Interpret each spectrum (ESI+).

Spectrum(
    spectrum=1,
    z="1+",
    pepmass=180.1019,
    msms=[(180.1016, 1000, "C10H14NO2+ precursor"), (163.0615, 10), (162.1278, 18), (162.0913, 92, "C10H12NO+ (loss of H2O)"), (152.1068, 8, "C9H14NO+ (loss of CO)"), (152.0702, 7, "C8H10NO2+ (loss of C2H4)"), (150.0913, 5, "C9H12NO+ (loss of CH2O)"), (148.0757, 65, "C9H10NO+ (loss of CH4O)"), (136.1127, 6, "C9H14N+ (loss of CO2)"), (134.0964, 27, "C9H12N+ (loss of CH2O2)"), (124.0757, 6, "C7H10NO+ (loss of C3H4O)"), (122.0967, 5, "C8H12N+ (loss of C2H2O2)"), (121.0888, 67, "C8H11N+•"), (121.0650, 50, "C8H9O+ (loss of C2H5NO)"), (120.0809, 23, "C8H10N+ (loss of C2H4O2)"), (118.0581, 6), (107.0734, 12, "C7H9N+•"), (106.0655, 11, "C7H8N+ (loss of C3H6O2)"), (91.0548, 9, "C7H7+ (loss of C3H7NO2)"), (86.0969, 8), (84.0813, 6, "C5H10N+ (loss of C5H4O2)")]
)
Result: Ion C10H14NO2+, likely [M+H]+ of C10H13NO2; structure open. (p = 0.90). Observed at 0.6 min.

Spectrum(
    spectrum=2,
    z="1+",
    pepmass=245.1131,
    msms=[(245.1130, 1000, "C10H17N2O5+ precursor"), (230.0897, 161, "C9H14N2O5+•"), (227.1031, 340, "C10H15N2O4+ (loss of H2O)"), (186.1001, 285), (168.0661, 123, "C8H10NO3+ (loss of C2H7NO2)"), (138.0548, 277, "C7H8NO2+"), (126.0553, 177, "C6H8NO2+"), (125.0599, 111, "C7H9O2+"), (121.0653, 116, "C8H9O+"), (116.0711, 310, "C5H10NO2+"), (113.0349, 743, "C4H5N2O2+"), (110.0606, 123, "C6H8NO+"), (109.0652, 114, "C7H9O+"), (102.0555, 117, "C4H8NO2+"), (99.0446, 285, "C5H7O2+"), (98.0605, 114, "C5H8NO+"), (97.0293, 160, "C5H5O2+"), (95.0498, 113, "C6H7O+"), (86.0972, 127, "C5H12N+"), (84.0815, 119, "C5H10N+"), (84.0449, 204, "C4H6NO+"), (83.0498, 130, "C5H7O+")]
)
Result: Ion C10H17N2O5+, likely [M+H]+ of C10H16N2O5; structure open. (p = 0.72). Observed at 0.8 min.

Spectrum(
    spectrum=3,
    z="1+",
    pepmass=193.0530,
    msms=[(193.0522, 83, "C7H13O4S+ precursor"), (175.1120, 10), (161.0267, 193, "C6H9O3S+ (loss of CH4O)"), (157.0319, 28), (147.0474, 1000, "C6H11O2S+ (loss of CH2O2)"), (146.0601, 42), (143.0162, 73, "C6H7O2S+ (loss of CH6O2)"), (129.0371, 26), (115.0216, 13), (114.0137, 12), (111.0443, 11), (99.0445, 26), (97.0289, 186, "C5H5O2+ (loss of C2H8O2S)"), (87.0446, 14), (87.0268, 56, "C4H7S+"), (85.0290, 16), (85.0113, 14), (84.0575, 759), (83.0497, 24), (81.0341, 29)]
)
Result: Ion C7H13O4S+, likely [M+H]+ of C7H12O4S; structure open. (p = 0.94). Observed at 1.0 min.

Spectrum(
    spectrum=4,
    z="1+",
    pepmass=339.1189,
    msms=[(339.1187, 1000, "C15H19N2O7+ precursor"), (322.1360, 140), (322.0939, 207, "C15H16NO7+ (loss of NH3)"), (321.1449, 222), (321.1083, 758, "C15H17N2O6+ (loss of H2O)"), (304.0819, 87, "C15H14NO6+ (loss of H2O + NH3)"), (303.0970, 221), (293.1131, 201, "C14H17N2O5+ (loss of CH2O2)"), (279.0972, 87), (277.1188, 154, "C14H17N2O4+ (loss of CH2O3)"), (277.0852, 71), (276.0866, 76, "C14H14NO5+ (loss of CH5NO2)"), (275.1013, 131, "C11H17NO7+•"), (259.1076, 83, "C14H15N2O3+ (loss of CH4O4)"), (259.0722, 71, "C13H11N2O4+ (loss of C2H8O3)"), (232.0971, 119, "C13H14NO3+"), (231.1134, 66, "C13H15N2O2+"), (204.1014, 70), (122.0602, 66, "C7H8NO+"), (111.0446, 69, "C6H7O2+"), (110.0604, 78, "C6H8NO+"), (105.0704, 77, "C8H9+")]
)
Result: Ion C15H19N2O7+, likely [M+H]+ of C15H18N2O7; structure open. (p = 0.85). Observed at 1.1 min.

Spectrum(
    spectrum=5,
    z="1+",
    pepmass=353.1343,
    msms=[(353.1358, 1000, "C16H21N2O7+ precursor"), (336.1084, 265, "C16H18NO7+ (loss of NH3)"), (335.1617, 106), (335.1247, 610, "C16H19N2O6+ (loss of H2O)"), (335.0862, 145), (318.1001, 84), (317.1139, 210, "C16H17N2O5+ (loss of 2 H2O)"), (317.0773, 71), (309.1459, 69, "C15H21N2O5+ (loss of CO2)"), (307.1302, 222, "C15H19N2O5+ (loss of CH2O2)"), (307.0923, 130, "C14H15N2O6+ (loss of C2H6O)"), (293.1111, 79), (290.1020, 88), (289.1181, 119, "C15H17N2O4+ (loss of CH2O2 + H2O)"), (246.1139, 102, "C14H16NO3+"), (168.0659, 98, "C8H10NO3+"), (138.0556, 88, "C7H8NO2+"), (136.0760, 77, "C8H10NO+"), (124.0759, 74, "C7H10NO+"), (111.0444, 80, "C6H7O2+"), (97.0294, 69, "C5H5O2+"), (95.0498, 69, "C6H7O+")]
)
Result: Ion formula probably C16H21N2O7+. (p = 0.85). Observed at 1.3 min.

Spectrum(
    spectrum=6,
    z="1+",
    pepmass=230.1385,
    msms=[(230.1371, 48, "C11H20NO4+ precursor"), (213.0752, 10), (212.1281, 15), (212.0907, 16), (170.1173, 31), (170.0810, 12), (162.0761, 1000, "C6H12NO4+ (loss of C5H8)"), (160.0602, 17), (153.0542, 11), (128.0708, 11), (124.0761, 10), (116.0709, 155, "C5H10NO2+"), (110.0603, 10), (102.0554, 692, "C4H8NO2+"), (98.0605, 12)]
)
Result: Ion C11H20NO4+, likely [M+H]+ of C11H19NO4; structure open. Class: Carboxylic acids and derivatives. (p = 0.91). Observed at 1.5 min.

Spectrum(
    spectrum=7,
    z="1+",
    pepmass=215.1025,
    msms=[(197.0942, 31), (187.1082, 34), (179.0701, 21), (173.0920, 117, "C7H13N2O3+ (loss of C2H2O)"), (169.0984, 37), (156.0656, 31), (155.0813, 177, "C7H11N2O2+ (loss of C2H4O2)"), (155.0702, 24), (151.0755, 62), (127.0867, 59, "C6H11N2O+ (loss of C3H4O3)"), (123.0807, 37), (116.0709, 33), (114.0553, 1000, "C5H8NO2+"), (113.0713, 161, "C5H9N2O+"), (112.0759, 25), (109.0653, 34), (105.0706, 30), (100.0397, 65, "C4H6NO2+"), (95.0860, 21), (95.0497, 49, "C6H7O+"), (86.0970, 26), (81.0704, 24)]
)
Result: Ion C9H15N2O4+, likely [M+H]+ of C9H14N2O4; structure open. (p = 0.84). Observed at 1.6 min.

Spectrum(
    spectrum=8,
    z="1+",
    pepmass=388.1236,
    msms=[(371.0931, 580), (353.1234, 660), (353.0865, 1000, "C16H17O9+ (loss of H2O + NH3)"), (335.1130, 715), (335.0756, 620), (325.0923, 716, "C15H17O8+ (loss of CH5NO2)"), (317.1018, 425), (307.1178, 453), (307.0817, 748, "C15H15O7+ (loss of CH7NO3)"), (289.1071, 585), (289.0705, 424, "C15H13O6+ (loss of CH9NO4)"), (279.0869, 340, "C14H15O6+"), (271.0968, 295), (263.0891, 238), (261.1124, 412, "C15H17O4+"), (261.0769, 375, "C14H13O5+"), (243.0998, 250), (240.0979, 222), (233.0821, 299, "C13H13O4+"), (217.0864, 322, "C13H13O3+"), (215.0703, 228, "C13H11O3+"), (129.0658, 234)]
)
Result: The ion is C16H22NO10+. (p = 0.99). Observed at 2.0 min.

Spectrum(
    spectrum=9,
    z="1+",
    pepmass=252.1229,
    msms=[(252.1233, 540, "C13H18NO4+ precursor"), (235.1083, 51), (234.1503, 52), (234.1125, 1000, "C13H16NO3+ (loss of H2O)"), (234.0778, 114), (234.0392, 23), (216.1017, 42, "C13H14NO2+ (loss of 2 H2O)"), (207.1132, 23), (206.1170, 59), (206.0813, 111, "C11H12NO3+ (loss of C2H6O)"), (192.1011, 47), (190.1227, 24), (190.0858, 29), (188.1063, 42), (188.0708, 31), (178.0860, 139, "C10H12NO2+ (loss of C3H6O2)"), (162.0912, 39), (160.0757, 27), (148.0759, 23), (111.0443, 24), (92.9831, 22), (86.0970, 28)]
)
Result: Ion C13H18NO4+, likely [M+H]+ of C13H17NO4; structure open. (p = 0.91). Observed at 2.2 min.

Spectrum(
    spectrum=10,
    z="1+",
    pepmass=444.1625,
    msms=[(427.1235, 64), (426.1520, 262, "C19H20N7O5+ (loss of H2O)"), (409.1114, 132), (391.0989, 84), (381.1191, 54), (373.0918, 55), (363.1079, 93), (345.0970, 66), (317.1019, 50), (263.0888, 1000, "C10H11N6O3+"), (248.0919, 127, "C13H14NO4+"), (247.1087, 114, "C13H15N2O3+"), (246.0619, 172, "C10H8N5O3+"), (236.0779, 70, "C9H10N5O3+"), (218.0672, 237), (202.0863, 490, "C12H12NO2+"), (201.1038, 56, "C12H13N2O+"), (182.0812, 89, "C9H12NO3+"), (165.0547, 193, "C9H9O3+"), (152.0567, 797), (136.0758, 171, "C8H10NO+"), (84.0450, 101, "C4H6NO+")]
)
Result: Ion C19H22N7O6+, likely [M+H]+ of C19H21N7O6; structure open. Class: Carboxylic acids and derivatives. (p = 0.95). Observed at 2.5 min.

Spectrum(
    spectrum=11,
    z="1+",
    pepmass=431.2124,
    msms=[(431.2155, 179, "C17H35O12+ precursor"), (396.1412, 150), (378.1270, 131), (251.1118, 127), (237.1326, 174), (173.0811, 231, "C8H13O4+"), (163.0966, 337, "C7H15O4+"), (159.0653, 533, "C7H11O4+"), (149.0809, 192, "C6H13O4+"), (145.0860, 210, "C7H13O3+"), (131.0704, 786, "C6H11O3+"), (129.0547, 1000, "C6H9O3+"), (117.0549, 269, "C5H9O3+"), (113.0600, 353, "C6H9O2+"), (111.0440, 128, "C6H7O2+"), (101.0600, 142, "C5H9O2+"), (99.0445, 612, "C5H7O2+"), (89.0602, 634, "C4H9O2+"), (87.0446, 254, "C4H7O2+"), (85.0655, 141, "C5H9O+"), (83.0497, 153, "C5H7O+"), (75.0447, 839, "C3H7O2+")]
)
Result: Ion C17H35O12+, likely [M+H]+ of C17H34O12; structure open. (p = 0.95). Observed at 2.8 min.

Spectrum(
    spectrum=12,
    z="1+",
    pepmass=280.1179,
    msms=[(280.1182, 710, "C14H18NO5+ precursor"), (263.1394, 33), (262.1813, 45), (262.1441, 78), (262.1073, 227, "C14H16NO4+ (loss of H2O)"), (262.0715, 72), (248.0916, 1000, "C13H14NO4+ (loss of CH4O)"), (244.0952, 43), (234.1493, 25), (234.1118, 89), (234.0768, 26), (230.0812, 41, "C13H12NO3+ (loss of CH6O2)"), (220.1323, 47), (220.0972, 67, "C12H14NO3+ (loss of C2H4O2)"), (218.1172, 44), (216.1013, 51), (202.0860, 77, "C12H12NO2+ (loss of C2H6O3)"), (189.0783, 72), (188.0708, 35), (174.0909, 57, "C11H12NO+"), (160.0752, 35), (124.0759, 37)]
)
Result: The ion is C14H18NO5+. (p = 1.00). Observed at 3.1 min.

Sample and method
Source given for the study: environmental samples
MS platform: Q Exactive
Study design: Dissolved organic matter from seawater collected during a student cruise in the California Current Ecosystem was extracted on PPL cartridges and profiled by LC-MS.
Extract: solid-phase extraction, PPL cartridge
Material: seawater dissolved organic matter
Setting: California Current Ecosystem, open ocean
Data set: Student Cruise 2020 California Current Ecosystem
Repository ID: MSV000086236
